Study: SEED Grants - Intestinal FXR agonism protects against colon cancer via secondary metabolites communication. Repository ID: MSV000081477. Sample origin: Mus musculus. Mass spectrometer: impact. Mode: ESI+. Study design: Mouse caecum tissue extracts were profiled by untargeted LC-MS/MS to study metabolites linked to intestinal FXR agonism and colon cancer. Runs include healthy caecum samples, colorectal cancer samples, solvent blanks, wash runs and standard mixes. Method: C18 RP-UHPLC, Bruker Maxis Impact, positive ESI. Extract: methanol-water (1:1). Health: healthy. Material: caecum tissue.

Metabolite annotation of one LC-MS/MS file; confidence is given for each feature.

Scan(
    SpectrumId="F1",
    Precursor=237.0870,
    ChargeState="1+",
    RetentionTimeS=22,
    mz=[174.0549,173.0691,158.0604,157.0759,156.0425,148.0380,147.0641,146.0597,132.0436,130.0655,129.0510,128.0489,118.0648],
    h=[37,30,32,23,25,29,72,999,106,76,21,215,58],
    assignment=["","","","","","","","C9H8NO+ (loss of C2H5NO3)","C8H6NO+","C9H8N+","","C9H6N+","C8H8N+"]
)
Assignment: Ion C11H13N2O4+, likely [M+H]+ of C11H12N2O4; structure open. Estimated probability 0.97.
Ranked candidates for C11H12N2O4 [M+H]+: 3-(3-hydroxy-2-oxo-2,3-dihydro-1H-indol-3-yl)-alanine, NC(CC1(O)C(=O)Nc2ccccc21)C(=O)O (31%); O=C(O)C1CC2c3ccccc3N(O)C2(O)N1 (11%); 2-amino-3-(3,4-dihydroxyindol-3-yl)propanoic acid, NC(CC1(O)C=Nc2cccc(O)c21)C(=O)O (4%); none of these (54%)

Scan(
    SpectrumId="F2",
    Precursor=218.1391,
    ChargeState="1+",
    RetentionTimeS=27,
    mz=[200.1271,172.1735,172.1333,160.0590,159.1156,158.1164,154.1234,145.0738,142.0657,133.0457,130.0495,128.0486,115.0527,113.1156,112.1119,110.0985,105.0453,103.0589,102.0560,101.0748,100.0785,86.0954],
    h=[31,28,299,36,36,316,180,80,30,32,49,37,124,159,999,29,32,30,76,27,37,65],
    assignment=["","","C9H18NO2+ (loss of CH2O2)","","","C8H16NO2+ (loss of C2H4O2)","C9H16NO+ (loss of CH2O2 + H2O)","","","","C5H8NO3+ (loss of C5H12O)","","","","C7H14N+","","","","","","","C5H12N+"]
)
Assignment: Composition C10H20NO4+; not identified further. Likely class: Carboxylic acids and derivatives. Estimated probability 1.00.

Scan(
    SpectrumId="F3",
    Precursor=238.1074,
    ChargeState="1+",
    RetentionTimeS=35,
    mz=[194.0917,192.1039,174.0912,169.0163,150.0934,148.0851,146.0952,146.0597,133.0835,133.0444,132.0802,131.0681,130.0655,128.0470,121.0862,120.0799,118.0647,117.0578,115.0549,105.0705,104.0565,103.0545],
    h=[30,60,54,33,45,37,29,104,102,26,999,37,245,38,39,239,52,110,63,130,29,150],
    assignment=["","","C11H12NO+ (loss of CH2O2 + H2O)","","","","","C9H8NO+ (loss of C3H8O3)","","","C9H10N+","","C9H8N+","","","C8H10N+","C8H8N+","C8H7N+•","C9H7+","C8H9+","","C8H7+"]
)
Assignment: Ion C12H16NO4+, likely [M+H]+ of C12H15NO4; structure open. Likely class: Carboxylic acids and derivatives. Estimated probability 0.94.
Ranked candidates for C12H15NO4 [M+H]+: 2-[(2-methoxyacetyl)amino]-3-phenylpropanoic acid, COCC(=O)NC(Cc1ccccc1)C(=O)O (13%); N-lactoyl-phenylalanine, CC(O)C(=O)NC(Cc1ccccc1)C(=O)O (6%); none of these (81%)

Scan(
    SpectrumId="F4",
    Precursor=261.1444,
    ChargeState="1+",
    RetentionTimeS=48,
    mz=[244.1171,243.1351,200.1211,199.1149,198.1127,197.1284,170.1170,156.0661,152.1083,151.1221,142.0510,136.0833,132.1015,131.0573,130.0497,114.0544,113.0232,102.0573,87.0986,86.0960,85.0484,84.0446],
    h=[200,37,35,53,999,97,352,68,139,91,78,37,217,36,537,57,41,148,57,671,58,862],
    assignment=["","","","","C10H16NO3+ (loss of CH5NO2)","C10H17N2O2+ (loss of CH2O2 + H2O)","C9H16NO2+ (loss of C2H5NO3)","","","","","","C6H14NO2+","","C5H8NO3+","C5H8NO2+","","","","C5H12N+","","C4H6NO+"]
)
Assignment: Formula C11H20N2O5, ion [M+H]+. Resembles gamma-Glutamylleucine (CC(C)CC(N=C(O)CCC(N)C(=O)O)C(=O)O) but not peak for peak; possibly an isomer. Class: Organic acids and derivatives / Carboxylic acids and derivatives.

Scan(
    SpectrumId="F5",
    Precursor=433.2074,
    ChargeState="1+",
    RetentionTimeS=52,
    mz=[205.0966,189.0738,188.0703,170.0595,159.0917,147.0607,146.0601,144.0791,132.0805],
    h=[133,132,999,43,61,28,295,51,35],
    assignment=["C11H13N2O2+","","C11H10NO2+","C11H8NO+","C10H11N2+","","C9H8NO+","",""]
)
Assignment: Ion C21H29N4O6+, likely [M+H]+ of C21H28N4O6; structure open. Estimated probability 0.98.

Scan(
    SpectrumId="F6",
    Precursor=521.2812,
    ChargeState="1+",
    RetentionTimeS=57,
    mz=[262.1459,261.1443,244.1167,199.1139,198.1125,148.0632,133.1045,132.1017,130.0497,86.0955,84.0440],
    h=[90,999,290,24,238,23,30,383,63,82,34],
    assignment=["","C11H21N2O5+","","","C10H16NO3+","","","C6H14NO2+","C5H8NO3+","C5H12N+",""]
)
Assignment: Composition C22H41N4O10+; not identified further. Likely class: Carboxylic acids and derivatives. Estimated probability 0.99.

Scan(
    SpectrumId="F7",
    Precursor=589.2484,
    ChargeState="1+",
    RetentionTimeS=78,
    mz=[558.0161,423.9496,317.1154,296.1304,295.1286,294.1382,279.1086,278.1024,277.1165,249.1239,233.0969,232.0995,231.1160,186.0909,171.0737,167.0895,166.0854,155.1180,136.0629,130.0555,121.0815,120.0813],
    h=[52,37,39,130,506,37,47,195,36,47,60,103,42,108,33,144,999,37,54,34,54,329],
    assignment=["","","","","C14H19N2O5+","","","C14H16NO5+","","C13H17N2O3+","","C16H12N2+•","C18H15+","C12H12NO+","","","C9H12NO2+","","","","","C8H10N+"]
)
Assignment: Composition C28H37N4O10+; not identified further. Likely class: Carboxylic acids and derivatives. Estimated probability 1.00.

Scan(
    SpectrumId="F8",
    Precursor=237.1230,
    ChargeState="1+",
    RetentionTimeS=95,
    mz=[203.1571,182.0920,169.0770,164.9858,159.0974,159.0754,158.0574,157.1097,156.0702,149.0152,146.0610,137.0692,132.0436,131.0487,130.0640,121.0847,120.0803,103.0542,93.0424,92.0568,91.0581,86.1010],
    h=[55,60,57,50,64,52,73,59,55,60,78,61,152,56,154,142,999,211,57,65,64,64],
    assignment=["","","","","","C6H11N2O3+ (loss of C6H6)","","","","","","","C8H6NO+","C9H7O+","C9H8N+","","C8H10N+","C8H7+","","","",""]
)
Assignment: Ion C12H17N2O3+, likely [M+H]+ of C12H16N2O3; structure open. Likely class: Carboxylic acids and derivatives. Estimated probability 0.91.
Ranked candidates for C12H16N2O3 [M+H]+: beta-Ala-Phe, NCCC(=O)NC(Cc1ccccc1)C(=O)O (13%); 2-(ethylcarbamoylamino)-3-phenylpropanoic acid, CCNC(=O)NC(Cc1ccccc1)C(=O)O (3%); none of these (84%)

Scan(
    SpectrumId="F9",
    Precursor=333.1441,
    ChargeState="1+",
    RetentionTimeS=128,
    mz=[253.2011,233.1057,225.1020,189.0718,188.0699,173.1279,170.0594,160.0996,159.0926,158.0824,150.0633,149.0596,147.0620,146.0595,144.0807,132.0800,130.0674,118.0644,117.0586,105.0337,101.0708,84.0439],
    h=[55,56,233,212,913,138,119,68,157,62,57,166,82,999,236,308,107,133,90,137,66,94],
    assignment=["","","C14H13N2O+","","C11H10NO2+","","C11H8NO+","","","","","C9H9O2+","","C9H8NO+","C10H10N+","C9H10N+","","C8H8N+","","C7H5O+","C4H9N2O+","C4H6NO+"]
)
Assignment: Ion C17H21N2O5+, likely [M+H]+ of C17H20N2O5; structure open. Likely class: Carboxylic acids and derivatives. Estimated probability 0.95.
Ranked candidates for C17H20N2O5 [M+H]+: O=C(O)CCCCC(=O)NC(Cc1c[nH]c2ccccc12)C(=O)O (in silico) (14%); CC(CCC(=O)NC(Cc1c[nH]c2ccccc12)C(=O)O)C(=O)O (10%); CC(CCC(=O)O)C(=O)NC(Cc1c[nH]c2ccccc12)C(=O)O (9%); CCOC(=O)CCC(=O)NC(Cc1c[nH]c2ccccc12)C(=O)O (6%); none of these (61%)

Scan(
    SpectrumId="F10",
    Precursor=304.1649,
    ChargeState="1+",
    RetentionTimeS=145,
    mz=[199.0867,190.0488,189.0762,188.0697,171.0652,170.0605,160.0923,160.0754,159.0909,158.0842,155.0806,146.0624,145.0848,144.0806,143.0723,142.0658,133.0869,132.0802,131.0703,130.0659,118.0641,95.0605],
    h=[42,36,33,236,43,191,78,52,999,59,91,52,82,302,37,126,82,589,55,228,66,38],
    assignment=["C12H11N2O+","","","C11H10NO2+","","C11H8NO+","","C10H10NO+","C10H11N2+","","C7H11N2O2+","","","C10H10N+","","C10H8N+","","C9H10N+","","C9H8N+","C8H8N+",""]
)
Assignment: Ion C16H22N3O3+, likely [M+H]+ of C16H21N3O3; structure open. Likely class: Carboxylic acids and derivatives. Estimated probability 0.97.
Ranked candidates for C16H21N3O3 [M+H]+: tryptophylvaline, CC(C)C(NC(=O)C(N)Cc1c[nH]c2ccccc12)C(=O)O (62%); none of these (38%)

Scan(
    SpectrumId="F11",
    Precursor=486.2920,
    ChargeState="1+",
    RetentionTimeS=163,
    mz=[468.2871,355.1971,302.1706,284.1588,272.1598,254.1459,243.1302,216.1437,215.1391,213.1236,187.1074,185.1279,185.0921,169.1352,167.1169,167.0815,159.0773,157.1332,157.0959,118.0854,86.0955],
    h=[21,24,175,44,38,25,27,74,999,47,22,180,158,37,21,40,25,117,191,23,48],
    assignment=["","","C13H24N3O5+","","","","","","C10H19N2O3+","C10H17N2O3+","","C9H17N2O2+","C8H13N2O3+","","","","","C8H17N2O+","","","C5H12N+"]
)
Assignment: Ion C22H40N5O7+, likely [M+H]+ of C22H39N5O7; structure open. Likely class: Polypeptides. Estimated probability 0.98.
Ranked candidates for C22H39N5O7 [M+H]+: CC(C)CC(N)C(=O)NC(C)C(=O)NC(CO)C(=O)N1CCCC1C(=O)NC(C(=O)O)C(C)C (in silico) (9%); CC(C)CC(NC(=O)C(C)N)C(=O)NC(CO)C(=O)N1CCCC1C(=O)NC(C(=O)O)C(C)C (in silico) (3%); none of these (88%)

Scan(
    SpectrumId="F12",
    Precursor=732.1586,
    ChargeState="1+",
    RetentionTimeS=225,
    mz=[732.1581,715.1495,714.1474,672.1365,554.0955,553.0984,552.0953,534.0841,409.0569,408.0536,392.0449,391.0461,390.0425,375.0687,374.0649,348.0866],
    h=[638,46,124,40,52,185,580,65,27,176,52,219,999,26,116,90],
    assignment=["C27H33F3NO19+ precursor","","C27H31F3NO18+ (loss of H2O)","","","","C21H21F3NO13+","","","C15H13F3NO9+","","","","","C21H12NO6+",""]
)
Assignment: Precursor ion composition C27H33F3NO19+; no structure assigned.

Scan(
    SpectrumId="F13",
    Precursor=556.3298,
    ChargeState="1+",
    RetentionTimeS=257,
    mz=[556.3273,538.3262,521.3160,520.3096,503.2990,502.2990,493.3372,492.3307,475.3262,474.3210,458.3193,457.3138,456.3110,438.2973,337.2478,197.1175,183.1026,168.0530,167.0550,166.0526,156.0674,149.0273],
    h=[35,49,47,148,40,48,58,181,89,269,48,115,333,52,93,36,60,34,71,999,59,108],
    assignment=["","","","C29H46NO5S+ (loss of 2 H2O)","","C29H44NO4S+ (loss of 3 H2O)","","C28H46NO6+ (loss of CH4OS)","","C28H44NO5+ (loss of CH6O2S)","","","C28H42NO4+","","","","","","","C5H12NO3S+","","C5H9O3S+"]
)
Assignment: Ion C29H50NO7S+, likely [M+H]+ of C29H49NO7S; structure open. Likely class: Steroids and steroid derivatives. Estimated probability 0.97.
Ranked candidates for C29H49NO7S [M+H]+: CC(CCC(=O)NC(CCS(C)=O)C(=O)O)C1CCC2C3C(O)C(O)C4CC(O)CCC4(C)C3CCC12C (in silico) (18%); none of these (82%)

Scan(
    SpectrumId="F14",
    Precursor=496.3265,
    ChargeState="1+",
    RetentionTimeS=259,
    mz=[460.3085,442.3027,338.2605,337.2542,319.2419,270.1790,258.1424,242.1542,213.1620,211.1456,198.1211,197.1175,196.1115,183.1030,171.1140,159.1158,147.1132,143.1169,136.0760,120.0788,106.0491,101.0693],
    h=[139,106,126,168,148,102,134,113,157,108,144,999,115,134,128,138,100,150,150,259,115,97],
    assignment=["","","C24H34O+•","","C24H31+","","","C16H20NO+","","","","C11H17O3+","C14H14N+","","","C12H15+","","","C8H10NO+","","C3H8NO3+",""]
)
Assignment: Composition C27H46NO7+; not identified further. Likely class: Steroids and steroid derivatives. Estimated probability 0.93.

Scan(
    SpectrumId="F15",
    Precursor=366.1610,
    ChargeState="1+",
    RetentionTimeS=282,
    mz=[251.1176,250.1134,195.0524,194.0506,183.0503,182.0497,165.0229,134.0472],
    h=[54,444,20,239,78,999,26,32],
    assignment=["","C13H18N2OS+•","","C9H10N2OS+•","","C6H8N5S+","",""]
)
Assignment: Ion C16H24N5O3S+, likely [M+H]+ of C16H23N5O3S; structure open. Likely class: Purine nucleosides. Estimated probability 0.93.
Ranked candidates for C16H23N5O3S [M+H]+: CSc1nc(NCC=C(C)C)c2ncn(C3CC(O)C(CO)O3)c2n1 (in silico) (19%); none of these (81%)

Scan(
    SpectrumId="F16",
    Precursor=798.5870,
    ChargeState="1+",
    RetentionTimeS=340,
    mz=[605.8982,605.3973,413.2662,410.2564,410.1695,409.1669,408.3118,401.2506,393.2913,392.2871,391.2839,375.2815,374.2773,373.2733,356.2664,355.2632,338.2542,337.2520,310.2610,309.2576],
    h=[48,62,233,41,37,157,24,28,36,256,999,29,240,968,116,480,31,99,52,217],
    assignment=["","","","","","","","","","","C24H39O4+","","","C24H37O3+","","C24H35O2+","","C24H33O+","","C23H33+"]
)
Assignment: Composition C48H80NO8+; not identified further. Another ion of the same compound would help confirm this. Estimated probability 0.95.

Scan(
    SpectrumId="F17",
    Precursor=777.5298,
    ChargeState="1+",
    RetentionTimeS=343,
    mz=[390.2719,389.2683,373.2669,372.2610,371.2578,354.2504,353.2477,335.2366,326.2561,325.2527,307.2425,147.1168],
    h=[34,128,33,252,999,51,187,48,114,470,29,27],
    assignment=["","C24H37O4+","","","C24H35O3+","","C24H33O2+","C24H31O+","","C23H33O+","",""]
)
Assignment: Composition C48H73O8+; not identified further. Likely class: Steroids and steroid derivatives. Estimated probability 1.00.

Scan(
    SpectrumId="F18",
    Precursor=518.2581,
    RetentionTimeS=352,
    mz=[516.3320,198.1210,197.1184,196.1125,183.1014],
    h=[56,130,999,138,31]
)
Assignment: No annotation.

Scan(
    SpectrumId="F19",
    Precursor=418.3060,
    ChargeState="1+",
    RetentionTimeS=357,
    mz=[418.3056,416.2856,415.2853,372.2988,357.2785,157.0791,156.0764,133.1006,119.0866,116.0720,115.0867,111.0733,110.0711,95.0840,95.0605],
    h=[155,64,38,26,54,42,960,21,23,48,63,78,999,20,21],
    assignment=["C24H40N3O3+ precursor","","","","","","C6H10N3O2+","","","","C5H11N2O+","","C5H8N3+","",""]
)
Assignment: Ion C24H40N3O3+, likely [M+H]+ of C24H39N3O3; structure open. Likely class: Carboxylic acids and derivatives. Estimated probability 0.96.

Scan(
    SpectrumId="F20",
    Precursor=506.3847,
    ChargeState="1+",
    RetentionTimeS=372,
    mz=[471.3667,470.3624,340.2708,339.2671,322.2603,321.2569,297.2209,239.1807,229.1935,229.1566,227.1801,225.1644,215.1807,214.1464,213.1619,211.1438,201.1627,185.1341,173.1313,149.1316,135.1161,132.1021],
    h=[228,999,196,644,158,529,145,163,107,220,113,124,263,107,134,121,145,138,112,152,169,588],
    assignment=["","C30H48NO3+ (loss of 2 H2O)","","","","","","","","","C17H23+","C17H21+","","","","","C15H21+","","C13H17+","C11H17+","C10H15+","C6H14NO2+"]
)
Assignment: Ile-DCA, C30H51NO5, [M+H]+, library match (level 2). SMILES CCC(C)C(NC(=O)CCC(C)C1CCC2C3CCC4CC(O)CCC4(C)C3CC(O)C12C)C(=O)O No standard was run, so an isomer is possible.

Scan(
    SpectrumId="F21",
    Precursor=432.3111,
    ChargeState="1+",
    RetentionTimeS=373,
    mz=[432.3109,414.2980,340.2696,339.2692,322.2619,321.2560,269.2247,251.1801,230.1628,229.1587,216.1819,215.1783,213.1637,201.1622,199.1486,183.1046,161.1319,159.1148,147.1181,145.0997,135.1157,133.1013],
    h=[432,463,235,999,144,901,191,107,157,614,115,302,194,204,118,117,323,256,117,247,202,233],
    assignment=["C26H42NO4+ precursor","C26H40NO3+ (loss of H2O)","","C24H35O+ (loss of C2H7NO3)","","C24H33+","","","","C16H21O+","","C16H23+","C16H21+","","C15H19+","C13H13N+•","C12H17+","","","","","C10H13+"]
)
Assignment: Composition C26H42NO4+; not identified further. Estimated probability 0.99.

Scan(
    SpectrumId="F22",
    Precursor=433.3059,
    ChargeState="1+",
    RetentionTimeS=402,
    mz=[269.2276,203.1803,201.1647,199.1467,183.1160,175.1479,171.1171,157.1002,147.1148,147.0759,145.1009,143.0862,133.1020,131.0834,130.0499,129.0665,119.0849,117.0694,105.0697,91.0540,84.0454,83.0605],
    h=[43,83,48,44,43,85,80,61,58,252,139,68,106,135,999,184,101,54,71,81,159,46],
    assignment=["","","","","","C13H19+","C13H15+","C12H13+","","C5H11N2O3+","C11H13+","C11H11+","","","C5H8NO3+","C5H9N2O2+","C9H11+","C9H9+","C8H9+","C7H7+","","C4H7N2+"]
)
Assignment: C25H40N2O4, seen as [M+H]+: FA 20:4 amide of glutamine.

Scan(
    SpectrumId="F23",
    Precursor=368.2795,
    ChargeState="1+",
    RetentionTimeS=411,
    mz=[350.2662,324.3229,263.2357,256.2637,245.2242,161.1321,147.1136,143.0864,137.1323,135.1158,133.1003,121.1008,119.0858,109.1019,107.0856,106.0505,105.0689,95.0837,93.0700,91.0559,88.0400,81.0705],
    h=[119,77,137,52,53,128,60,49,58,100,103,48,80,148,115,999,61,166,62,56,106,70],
    assignment=["","","C18H31O+","C16H34NO+","","C12H17+","","","C10H17+","C10H15+","C10H13+","C9H13+","C9H11+","C8H13+","C8H11+","C3H8NO3+","C8H9+","","C7H9+","","C3H6NO2+","C6H9+"]
)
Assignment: Composition C21H38NO4+; not identified further. Estimated probability 1.00.

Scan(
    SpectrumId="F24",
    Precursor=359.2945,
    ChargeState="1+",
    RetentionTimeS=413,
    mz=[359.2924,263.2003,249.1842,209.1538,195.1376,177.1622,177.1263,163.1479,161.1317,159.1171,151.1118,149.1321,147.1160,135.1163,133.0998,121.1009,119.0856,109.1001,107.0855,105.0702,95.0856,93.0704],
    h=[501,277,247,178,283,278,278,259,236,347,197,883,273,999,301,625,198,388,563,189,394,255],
    assignment=["C24H39O2+ precursor","C17H27O2+ (loss of C7H12)","C16H25O2+","C13H21O2+","C12H19O2+","","C12H17O+","C12H19+","C12H17+","C12H15+","C10H15O+","C11H17+","C11H15+","C10H15+","","C9H13+","C9H11+","C8H13+","C8H11+","C8H9+","C7H11+",""]
)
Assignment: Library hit: Lithocholic acid; C24H40O3; [M+H-H2O]+; OC(=O)CCC(C)C1CCC2C3CCC4CC(O)CCC4(C)C3CCC12C. Compound class: Steroids and steroid derivatives.

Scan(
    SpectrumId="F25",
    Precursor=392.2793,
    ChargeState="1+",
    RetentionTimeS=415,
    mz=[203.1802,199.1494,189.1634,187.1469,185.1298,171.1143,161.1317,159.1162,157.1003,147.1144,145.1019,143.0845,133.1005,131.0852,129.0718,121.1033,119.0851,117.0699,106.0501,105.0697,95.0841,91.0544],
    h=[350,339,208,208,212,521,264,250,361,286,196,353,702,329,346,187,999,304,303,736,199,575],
    assignment=["","","C14H21+","C14H19+","","","C12H17+","C12H15+","C12H13+","","C11H13+","C11H11+","C10H13+","C10H11+","","","C9H11+","C9H9+","C3H8NO3+","C8H9+","","C7H7+"]
)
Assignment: Ion C23H38NO4+, likely [M+H]+ of C23H37NO4; structure open. Likely class: Carboxylic acids and derivatives. Estimated probability 0.96.
